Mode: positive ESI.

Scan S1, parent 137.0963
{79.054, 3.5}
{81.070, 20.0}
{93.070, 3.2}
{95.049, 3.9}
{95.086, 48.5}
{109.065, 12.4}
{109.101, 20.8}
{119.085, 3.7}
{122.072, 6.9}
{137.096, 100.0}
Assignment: The ion is C9H13O+. Retention 3.9 min.
Peak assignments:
- 79.054 C6H7+ loss of C3H6O
- 81.070 C6H9+ loss of C3H4O
- 93.070 C7H9+ loss of C2H4O
- 95.049 C6H7O+ loss of C3H6
- 95.086 C7H11+ loss of C2H2O
- 109.065 C7H9O+ loss of C2H4
- 109.101 C8H13+ loss of CO
- 119.085 C9H11+ loss of H2O
- 122.072 C8H10O+•
- 137.096 precursor

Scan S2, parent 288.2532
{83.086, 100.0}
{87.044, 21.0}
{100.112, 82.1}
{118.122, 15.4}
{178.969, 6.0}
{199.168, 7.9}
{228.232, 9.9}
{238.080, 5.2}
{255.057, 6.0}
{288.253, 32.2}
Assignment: Ion C16H34NO3+, likely [M+H]+ of C16H33NO3; structure open. Class: Fatty Acyls. Retention 4.3 min.
Peak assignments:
- 83.086 C6H11+
- 87.044 C4H7O2+
- 100.112 C6H14N+
- 118.122 C6H16NO+
- 228.232 C14H30NO+ loss of C2H4O2
- 288.253 precursor
Structure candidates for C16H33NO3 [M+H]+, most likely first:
- NCCCCCCOC(=O)CCCCCCCCCO (in silico), p=8%
- O=C(CCCCCCCCCO)NCCCCCCO (in silico), p=3%
- none of these, p=89%

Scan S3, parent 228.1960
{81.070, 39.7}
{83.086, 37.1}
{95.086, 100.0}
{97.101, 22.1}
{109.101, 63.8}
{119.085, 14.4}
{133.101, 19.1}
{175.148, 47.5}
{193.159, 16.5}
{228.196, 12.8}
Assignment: The ion is C13H26NO2+. Class: Fatty Acyls. Retention 4.4 min.
Peak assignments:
- 81.070 C6H9+
- 83.086 C6H11+
- 95.086 C7H11+
- 97.101 C7H13+
- 109.101 C8H13+
- 119.085 C9H11+
- 133.101 C10H13+ loss of C3H13NO2
- 175.148 C13H19+ loss of 2 H2O + NH3
- 193.159 C13H21O+ loss of H2O + NH3
- 228.196 precursor

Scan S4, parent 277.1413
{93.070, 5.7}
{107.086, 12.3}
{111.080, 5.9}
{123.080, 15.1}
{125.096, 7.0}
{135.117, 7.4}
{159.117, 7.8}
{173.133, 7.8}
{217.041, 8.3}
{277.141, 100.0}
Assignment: The ion is C14H22NaO4+. Another ion of the same compound would help confirm this. Retention 4.4 min.
Peak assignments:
- 93.070 C7H9+
- 107.086 C8H11+
- 111.080 C7H11O+
- 123.080 C8H11O+
- 125.096 C8H13O+
- 135.117 C10H15+
- 159.117 C12H15+
- 173.133 C13H17+
- 277.141 precursor

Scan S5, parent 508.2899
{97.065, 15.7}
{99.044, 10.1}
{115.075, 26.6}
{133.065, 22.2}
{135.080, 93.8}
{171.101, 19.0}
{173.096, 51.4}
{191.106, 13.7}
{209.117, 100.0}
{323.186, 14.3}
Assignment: Ion C27H42NO8+, likely [M+NH4]+ of C27H38O8; structure open. Class: Benzene and substituted derivatives. Retention 4.4 min.
Peak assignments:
- 97.065 C6H9O+
- 99.044 C5H7O2+
- 115.075 C6H11O2+
- 133.065 C9H9O+
- 135.080 C9H11O+
- 171.101 C9H15O3+
- 173.096 C12H13O+
- 191.106 C12H15O2+
- 209.117 C12H17O3+
- 323.186 C18H27O5+

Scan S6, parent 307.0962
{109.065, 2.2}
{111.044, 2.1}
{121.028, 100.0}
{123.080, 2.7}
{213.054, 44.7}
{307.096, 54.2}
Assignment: The ion is C19H15O4+. Class: Benzene and substituted derivatives. Retention 4.5 min.
Peak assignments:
- 121.028 C7H5O2+
- 213.054 C13H9O3+ loss of C6H6O
- 307.096 precursor

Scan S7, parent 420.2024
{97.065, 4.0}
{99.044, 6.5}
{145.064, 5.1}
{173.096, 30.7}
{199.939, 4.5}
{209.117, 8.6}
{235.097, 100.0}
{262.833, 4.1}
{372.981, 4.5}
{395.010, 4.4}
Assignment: Ion C22H30NO7+, likely [M+NH4]+ of C22H26O7; structure open. Class: Benzene and substituted derivatives. Retention 4.5 min.
Peak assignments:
- 97.065 C6H9O+
- 99.044 C5H7O2+
- 145.064 C10H9O+
- 173.096 C12H13O+
- 209.117 C12H17O3+
- 235.097 C13H15O4+
Structure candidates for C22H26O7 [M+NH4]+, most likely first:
- CC(C)(c1ccc(OCC(O)CO)cc1)c1ccc(OCC2COC(=O)O2)cc1 (in silico), p=21%
- none of these, p=79%

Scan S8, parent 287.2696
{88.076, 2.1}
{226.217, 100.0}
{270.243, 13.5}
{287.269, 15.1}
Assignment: Ion C16H35N2O2+, likely [M+H]+ of C16H34N2O2; structure open. Retention 4.5 min.
Peak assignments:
- 226.217 C14H28NO+ loss of C2H7NO
- 270.243 C16H32NO2+ loss of NH3
- 287.269 precursor
Structure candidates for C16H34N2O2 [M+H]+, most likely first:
- N-[2-(2-hydroxyethylamino)ethyl]dodecanamide, CCCCCCCCCCCC(=O)NCCNCCO, p=23%
- none of these, p=77%

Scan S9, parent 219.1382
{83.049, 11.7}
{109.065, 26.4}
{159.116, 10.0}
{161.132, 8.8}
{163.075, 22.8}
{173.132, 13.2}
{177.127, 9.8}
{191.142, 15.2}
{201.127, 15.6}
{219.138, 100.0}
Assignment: The ion is C14H19O2+. Retention 4.5 min.
Peak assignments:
- 83.049 C5H7O+
- 109.065 C7H9O+
- 159.116 C12H15+ loss of C2H4O2
- 161.132 C12H17+ loss of C2H2O2
- 163.075 C10H11O2+ loss of C4H8
- 173.132 C13H17+ loss of CH2O2
- 177.127 C12H17O+ loss of C2H2O
- 191.142 C13H19O+ loss of CO
- 201.127 C14H17O+ loss of H2O
- 219.138 precursor

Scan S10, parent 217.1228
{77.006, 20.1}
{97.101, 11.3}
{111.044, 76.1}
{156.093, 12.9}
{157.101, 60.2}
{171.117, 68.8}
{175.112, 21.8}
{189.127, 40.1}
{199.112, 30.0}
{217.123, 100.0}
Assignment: The ion is C14H17O2+. Retention 4.6 min.
Peak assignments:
- 97.101 C7H13+
- 111.044 C6H7O2+
- 156.093 C12H12+•
- 157.101 C12H13+ loss of C2H4O2
- 171.117 C13H15+ loss of CH2O2
- 175.112 C12H15O+ loss of C2H2O
- 189.127 C13H17O+ loss of CO
- 199.112 C14H15O+ loss of H2O
- 217.123 precursor

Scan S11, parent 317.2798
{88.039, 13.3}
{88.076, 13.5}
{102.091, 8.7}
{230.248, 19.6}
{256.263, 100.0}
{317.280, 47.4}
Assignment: The ion is C17H37N2O3+. Retention 4.7 min.
Peak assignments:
- 88.039 C3H6NO2+
- 88.076 C4H10NO+
- 102.091 C5H12NO+
- 230.248 C14H32NO+ loss of C3H5NO2
- 256.263 C16H34NO+ loss of CH3NO2
- 317.280 precursor
Structure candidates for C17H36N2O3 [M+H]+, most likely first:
- CCCCCCCCCCCCN(CCO)CCOC(N)=O (in silico), p=11%
- none of these, p=89%

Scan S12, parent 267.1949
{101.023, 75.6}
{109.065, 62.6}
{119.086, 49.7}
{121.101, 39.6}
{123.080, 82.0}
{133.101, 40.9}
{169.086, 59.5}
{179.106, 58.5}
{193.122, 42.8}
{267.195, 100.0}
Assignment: Ion formula probably C16H27O3+. Retention 4.7 min.
Peak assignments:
- 101.023 C4H5O3+
- 109.065 C7H9O+
- 119.086 C9H11+
- 121.101 C9H13+
- 123.080 C8H11O+
- 133.101 C10H13+
- 169.086 C9H13O3+ loss of C7H14
- 179.106 C11H15O2+ loss of C5H12O
- 193.122 C12H17O2+ loss of C4H10O
- 267.195 precursor

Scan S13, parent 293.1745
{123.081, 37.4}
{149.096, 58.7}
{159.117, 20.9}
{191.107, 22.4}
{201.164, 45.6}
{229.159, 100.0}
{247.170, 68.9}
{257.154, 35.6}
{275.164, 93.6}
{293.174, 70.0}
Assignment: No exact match. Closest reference: parthenolide, C=C1C(=O)OC2C1CCC(C)=CCCC1(C)OC21 ([M+H]+ 249.1485), shifted by +44.0262 (+C2H4O). (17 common, 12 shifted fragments) Ion C17H25O4+, neutral C17H24O4. The formula is firmer than the structure. Retention 4.7 min.
Peak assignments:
- 123.081 C8H11O+
- 149.096 C10H13O+
- 159.117 C12H15+
- 191.107 C12H15O2+
- 229.159 C16H21O+ loss of CH2O2 + H2O
- 247.170 C16H23O2+ loss of CH2O2
- 257.154 C17H21O2+ loss of 2 H2O
- 275.164 C17H23O3+ loss of H2O
- 293.174 precursor

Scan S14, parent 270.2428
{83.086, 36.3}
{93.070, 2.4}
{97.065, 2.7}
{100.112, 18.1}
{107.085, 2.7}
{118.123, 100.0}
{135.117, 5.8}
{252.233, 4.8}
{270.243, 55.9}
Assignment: The ion is C16H32NO2+. Retention 4.8 min.
Peak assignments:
- 83.086 C6H11+
- 100.112 C6H14N+
- 118.123 C6H16NO+
- 135.117 C10H15+
- 252.233 C16H30NO+ loss of H2O
- 270.243 precursor

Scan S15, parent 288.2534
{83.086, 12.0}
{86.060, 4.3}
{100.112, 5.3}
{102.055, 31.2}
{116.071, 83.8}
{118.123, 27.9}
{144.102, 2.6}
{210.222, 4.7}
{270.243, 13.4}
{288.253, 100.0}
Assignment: Ion C16H34NO3+, likely [M+H]+ of C16H33NO3; structure open. Retention 4.8 min.
Peak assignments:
- 83.086 C6H11+
- 86.060 C4H8NO+
- 100.112 C6H14N+
- 102.055 C4H8NO2+
- 116.071 C5H10NO2+
- 118.123 C6H16NO+
- 210.222 C14H28N+ loss of C2H6O3
- 270.243 C16H32NO2+ loss of H2O
- 288.253 precursor

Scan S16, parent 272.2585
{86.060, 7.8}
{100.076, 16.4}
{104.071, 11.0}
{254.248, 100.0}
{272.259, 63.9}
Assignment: Ion C16H34NO2+, likely [M+H]+ of C16H33NO2; structure open. Retention 4.8 min.
Peak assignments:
- 86.060 C4H8NO+
- 100.076 C5H10NO+
- 104.071 C4H10NO2+
- 254.248 C16H32NO+ loss of H2O
- 272.259 precursor
Structure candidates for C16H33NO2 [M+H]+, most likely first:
- CCCCCCCCCCCCN1CCOC(O)C1 (in silico), p=11%
- none of these, p=89%

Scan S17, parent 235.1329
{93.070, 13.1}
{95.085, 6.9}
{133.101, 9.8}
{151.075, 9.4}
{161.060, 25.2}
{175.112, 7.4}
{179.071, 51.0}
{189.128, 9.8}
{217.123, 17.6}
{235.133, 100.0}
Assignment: The ion is C14H19O3+. Retention 4.9 min.
Peak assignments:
- 93.070 C7H9+
- 95.085 C7H11+
- 133.101 C10H13+
- 151.075 C9H11O2+ loss of C5H8O
- 161.060 C10H9O2+ loss of C4H10O
- 175.112 C12H15O+ loss of C2H4O2
- 179.071 C10H11O3+ loss of C4H8
- 189.128 C13H17O+ loss of CH2O2
- 217.123 C14H17O2+ loss of H2O
- 235.133 precursor

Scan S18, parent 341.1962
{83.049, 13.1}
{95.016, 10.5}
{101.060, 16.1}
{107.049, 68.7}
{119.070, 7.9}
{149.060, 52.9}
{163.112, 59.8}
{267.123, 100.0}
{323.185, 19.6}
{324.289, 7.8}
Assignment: The ion is C18H29O6+. Class: Benzene and substituted derivatives. Retention 5.0 min.
Peak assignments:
- 83.049 C5H7O+
- 101.060 C5H9O2+
- 107.049 C7H7O+
- 119.070 C5H11O3+
- 149.060 C9H9O2+
- 163.112 C11H15O+
- 267.123 C14H19O5+ loss of C4H10O
- 323.185 C18H27O5+ loss of H2O

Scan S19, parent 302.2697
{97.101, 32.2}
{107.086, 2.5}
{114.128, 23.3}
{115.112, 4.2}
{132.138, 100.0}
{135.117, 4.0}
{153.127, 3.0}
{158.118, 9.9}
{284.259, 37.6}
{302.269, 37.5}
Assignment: Ion C17H36NO3+, likely [M+H]+ of C17H35NO3; structure open. Retention 5.0 min.
Peak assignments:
- 97.101 C7H13+
- 114.128 C7H16N+
- 115.112 C7H15O+
- 132.138 C7H18NO+
- 158.118 C8H16NO2+
- 284.259 C17H34NO2+ loss of H2O
- 302.269 precursor

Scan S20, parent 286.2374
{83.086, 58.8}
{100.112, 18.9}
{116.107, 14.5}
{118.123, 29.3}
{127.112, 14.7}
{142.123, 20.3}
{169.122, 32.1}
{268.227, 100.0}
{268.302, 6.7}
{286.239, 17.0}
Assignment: Ion C16H32NO3+, likely [M+H]+ of C16H31NO3; structure open. Retention 5.0 min.
Peak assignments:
- 83.086 C6H11+
- 100.112 C6H14N+
- 116.107 C6H14NO+
- 118.123 C6H16NO+
- 127.112 C8H15O+
- 142.123 C8H16NO+
- 169.122 C10H17O2+
- 268.227 C16H30NO2+ loss of H2O
- 286.239 precursor

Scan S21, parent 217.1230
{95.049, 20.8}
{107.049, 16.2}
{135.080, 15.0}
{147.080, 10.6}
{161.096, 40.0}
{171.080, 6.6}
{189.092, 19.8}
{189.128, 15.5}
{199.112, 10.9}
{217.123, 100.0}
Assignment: The ion is C14H17O2+. Retention 5.1 min.
Peak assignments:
- 95.049 C6H7O+
- 107.049 C7H7O+
- 135.080 C9H11O+ loss of C5H6O
- 147.080 C10H11O+ loss of C4H6O
- 161.096 C11H13O+ loss of C3H4O
- 171.080 C12H11O+ loss of C2H6O
- 189.092 C12H13O2+ loss of C2H4
- 189.128 C13H17O+ loss of CO
- 199.112 C14H15O+ loss of H2O
- 217.123 precursor

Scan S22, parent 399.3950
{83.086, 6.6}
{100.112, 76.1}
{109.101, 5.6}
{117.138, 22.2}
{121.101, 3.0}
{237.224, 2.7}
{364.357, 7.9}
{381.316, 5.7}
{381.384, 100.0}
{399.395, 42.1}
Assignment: Ion C24H51N2O2+, likely [M+H]+ of C24H50N2O2; structure open. Class: Fatty Acyls. Retention 5.1 min.
Peak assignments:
- 83.086 C6H11+
- 100.112 C6H14N+
- 109.101 C8H13+
- 117.138 C6H17N2+
- 364.357 C24H46NO+ loss of H2O + NH3
- 381.384 C24H49N2O+ loss of H2O
- 399.395 precursor
Structure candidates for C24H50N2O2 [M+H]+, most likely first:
- N-(6-aminohexyl)-12-hydroxyoctadecanamide, CCCCCCC(O)CCCCCCCCCCC(=O)NCCCCCCN, p=30%
- CCCCCCCCCCCCCCCC(O)CC(=O)NCCCCCCN (in silico), p=4%
- CCCCCCCCC(O)CCCCCCCCC(=O)NCCCCCCN (in silico), p=3%
- none of these, p=63%

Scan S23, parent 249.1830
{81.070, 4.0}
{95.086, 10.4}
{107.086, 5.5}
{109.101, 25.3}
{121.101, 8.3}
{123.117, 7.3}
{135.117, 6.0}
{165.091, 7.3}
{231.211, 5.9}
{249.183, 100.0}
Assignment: The ion is C14H26NaO2+. Another ion of the same compound would help confirm this. Retention 5.1 min.
Peak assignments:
- 81.070 C6H9+
- 95.086 C7H11+
- 107.086 C8H11+
- 109.101 C8H13+
- 121.101 C9H13+
- 123.117 C9H15+
- 135.117 C10H15+
- 249.183 precursor

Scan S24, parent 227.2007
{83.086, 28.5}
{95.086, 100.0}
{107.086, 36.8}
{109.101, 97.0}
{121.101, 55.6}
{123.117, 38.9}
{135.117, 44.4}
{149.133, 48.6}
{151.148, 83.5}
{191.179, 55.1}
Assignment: The ion is C14H27O2+. Retention 5.2 min.
Peak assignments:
- 83.086 C6H11+
- 95.086 C7H11+
- 107.086 C8H11+
- 109.101 C8H13+
- 121.101 C9H13+
- 123.117 C9H15+
- 149.133 C11H17+ loss of C3H10O2
- 151.148 C11H19+ loss of C3H8O2
- 191.179 C14H23+ loss of 2 H2O

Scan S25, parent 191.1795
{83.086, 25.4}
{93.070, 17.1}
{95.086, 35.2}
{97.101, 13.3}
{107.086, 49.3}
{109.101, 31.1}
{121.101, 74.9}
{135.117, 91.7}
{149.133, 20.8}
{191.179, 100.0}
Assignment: The ion is C14H23+. Possibly an in-source product of S24. Retention 5.2 min.
Peak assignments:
- 83.086 C6H11+
- 93.070 C7H9+ loss of C7H14
- 95.086 C7H11+ loss of C7H12
- 97.101 C7H13+ loss of C7H10
- 107.086 C8H11+ loss of C6H12
- 109.101 C8H13+ loss of C6H10
- 121.101 C9H13+ loss of C5H10
- 135.117 C10H15+ loss of C4H8
- 149.133 C11H17+ loss of C3H6
- 191.179 precursor

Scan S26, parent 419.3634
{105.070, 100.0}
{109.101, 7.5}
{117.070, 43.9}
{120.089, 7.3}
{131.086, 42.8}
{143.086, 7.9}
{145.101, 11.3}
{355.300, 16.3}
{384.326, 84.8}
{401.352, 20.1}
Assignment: Ion C26H47N2O2+, likely [M+H]+ of C26H46N2O2; structure open. Retention 5.2 min.
Peak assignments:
- 105.070 C8H9+
- 109.101 C8H13+
- 117.070 C9H9+
- 131.086 C10H11+
- 143.086 C11H11+
- 145.101 C11H13+
- 355.300 C25H39O+ loss of CH8N2O
- 384.326 C26H42NO+ loss of H2O + NH3
- 401.352 C26H45N2O+ loss of H2O

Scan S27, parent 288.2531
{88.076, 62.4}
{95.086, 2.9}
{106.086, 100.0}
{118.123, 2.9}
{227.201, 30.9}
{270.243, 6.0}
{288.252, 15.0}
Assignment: [M+H]+ of C16H33NO3: Lauryl diethanolamide, CCCCCCCCCCCC(=O)N(CCO)CCO, or an isomer much like it. Class: Fatty Acyls. Retention 5.2 min.
Peak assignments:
- 88.076 C4H10NO+
- 106.086 C4H12NO2+
- 227.201 C14H27O2+ loss of C2H7NO
- 270.243 C16H32NO2+ loss of H2O
- 288.252 precursor
Structure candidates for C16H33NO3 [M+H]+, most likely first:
- Lauryl diethanolamide, CCCCCCCCCCCC(=O)N(CCO)CCO, p=16%
- none of these, p=84%

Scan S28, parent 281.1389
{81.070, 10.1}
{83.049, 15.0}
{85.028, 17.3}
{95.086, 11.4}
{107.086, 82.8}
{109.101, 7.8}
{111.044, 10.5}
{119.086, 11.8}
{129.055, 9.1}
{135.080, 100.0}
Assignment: The ion is C15H21O5+. Retention 5.2 min.
Peak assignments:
- 81.070 C6H9+
- 83.049 C5H7O+
- 85.028 C4H5O2+
- 95.086 C7H11+
- 107.086 C8H11+
- 109.101 C8H13+
- 111.044 C6H7O2+
- 119.086 C9H11+
- 129.055 C6H9O3+
- 135.080 C9H11O+
Structure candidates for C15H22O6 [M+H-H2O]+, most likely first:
- Cc1ccc(C2OC(CO)C(O)C(C(O)CO)O2)cc1C, p=9%
- Cc1ccc(C2OCC(O)C(C(O)C(O)CO)O2)c(C)c1, p=5%
- none of these, p=86%

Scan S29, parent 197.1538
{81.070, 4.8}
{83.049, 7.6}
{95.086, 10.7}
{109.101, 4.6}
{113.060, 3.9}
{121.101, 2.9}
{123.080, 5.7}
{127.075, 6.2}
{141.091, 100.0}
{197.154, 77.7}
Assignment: The ion is C12H21O2+. Retention 5.3 min.
Peak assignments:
- 81.070 C6H9+
- 83.049 C5H7O+
- 95.086 C7H11+
- 109.101 C8H13+ loss of C4H8O2
- 123.080 C8H11O+ loss of C4H10O
- 127.075 C7H11O2+ loss of C5H10
- 141.091 C8H13O2+ loss of C4H8
- 197.154 precursor

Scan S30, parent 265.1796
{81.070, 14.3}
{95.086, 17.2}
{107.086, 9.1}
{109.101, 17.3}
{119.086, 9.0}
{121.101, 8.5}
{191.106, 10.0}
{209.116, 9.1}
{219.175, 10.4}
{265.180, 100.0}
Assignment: The ion is C16H25O3+. Retention 5.3 min.
Peak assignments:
- 81.070 C6H9+
- 95.086 C7H11+
- 107.086 C8H11+
- 109.101 C8H13+
- 119.086 C9H11+
- 121.101 C9H13+
- 191.106 C12H15O2+ loss of C4H10O
- 209.116 C12H17O3+ loss of C4H8
- 219.175 C15H23O+ loss of CH2O2
- 265.180 precursor

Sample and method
MS platform: Q Exactive
This injection: run type: blank
Data set: Homechem LCMS data
Keywords: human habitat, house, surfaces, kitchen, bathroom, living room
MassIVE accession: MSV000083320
